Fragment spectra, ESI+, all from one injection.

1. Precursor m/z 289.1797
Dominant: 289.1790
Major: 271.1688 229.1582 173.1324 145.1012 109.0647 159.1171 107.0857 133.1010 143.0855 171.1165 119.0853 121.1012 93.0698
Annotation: The ion is C18H25O3+. Retention time: 462 s.
Peak formulas, by exact mass: 289.1790 = C18H25O3+ precursor; 271.1688 = C18H23O2+ loss of H2O; 229.1582 = C16H21O+ loss of C2H4O2; 173.1324 = C13H17+ loss of C5H8O3; 171.1165 = C13H15+ loss of C5H10O3; 143.0855 = C11H11+ loss of C7H14O3; 119.0853 = C9H11+ loss of C9H14O3; 109.0647 = C7H9O+ loss of C11H16O2; 107.0857 = C8H11+ loss of C10H14O3; 93.0698 = C7H9+ loss of C11H16O3

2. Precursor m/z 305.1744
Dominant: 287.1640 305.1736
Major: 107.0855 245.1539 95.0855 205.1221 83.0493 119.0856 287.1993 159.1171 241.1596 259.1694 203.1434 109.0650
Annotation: The ion is C18H25O4+. Retention time: 462 s.
Peak formulas, by exact mass: 305.1736 = C18H25O4+ precursor; 287.1640 = C18H23O3+ loss of H2O; 259.1694 = C17H23O2+ loss of CH2O2; 245.1539 = C16H21O2+ loss of C2H4O2; 241.1596 = C17H21O+ loss of CH2O2 + H2O; 205.1221 = C13H17O2+ loss of C5H8O2; 203.1434 = C14H19O+ loss of C4H6O3; 119.0856 = C9H11+ loss of C9H14O4; 109.0650 = C7H9O+ loss of C11H16O3; 107.0855 = C8H11+ loss of C10H14O4; 95.0855 = C7H11+; 83.0493 = C5H7O+
Chance of each structure for C18H24O4 [M+H]+: CC(C=CC1(O)C(C)=C(C2CC2)C(=O)CC1(C)C)=CC(=O)O (0.19); C=C1CCC(C2CC(=O)OC2=O)C(=O)CCC2C1CC2(C)C (0.11); CC(=O)C=CC=C(C=CC1=C(C)CC(O)CC1(C)C)C(=O)O (0.04); CC(=O)C=CC=C(C)C=CC1=C(C(=O)O)CC(O)CC1(C)C (0.03); not listed (0.63)

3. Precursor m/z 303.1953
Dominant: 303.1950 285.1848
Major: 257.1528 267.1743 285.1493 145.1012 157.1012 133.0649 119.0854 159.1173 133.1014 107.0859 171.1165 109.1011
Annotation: Level 3: related to the [M+H]+ ion of 3,8,12,16-tetramethyl-7,18-dioxatricyclo[13.3.0.06,8]octadeca-2,11,15-trien-17-one, CC1=CCCC2(C)OC2CCC(C)=CC2OC(=O)C(C)=C2CC1, with -CH2 (-14.0157 Da). Formula C19H26O3, [M+H]+. Treat the relationship as a lead only. Retention time: 463 s.
Peak formulas, by exact mass: 303.1950 = C19H27O3+ precursor; 285.1848 = C19H25O2+ loss of H2O; 267.1743 = C19H23O+ loss of 2 H2O; 171.1165 = C13H15+ loss of C6H12O3; 157.1012 = C12H13+ loss of C7H14O3; 133.0649 = C9H9O+ loss of C10H18O2; 119.0854 = C9H11+ loss of C10H16O3; 109.1011 = C8H13+ loss of C11H14O3; 107.0859 = C8H11+ loss of C11H16O3

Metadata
Source given for the study: environmental samples
Instrument: Q Exactive
Extract: solid phase extraction (PPL), methanol
Material: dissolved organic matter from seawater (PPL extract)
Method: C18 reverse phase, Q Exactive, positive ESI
Dataset: Lab ETNP 2017 and 2018
Tags: DOM, marine metabolomes
Repository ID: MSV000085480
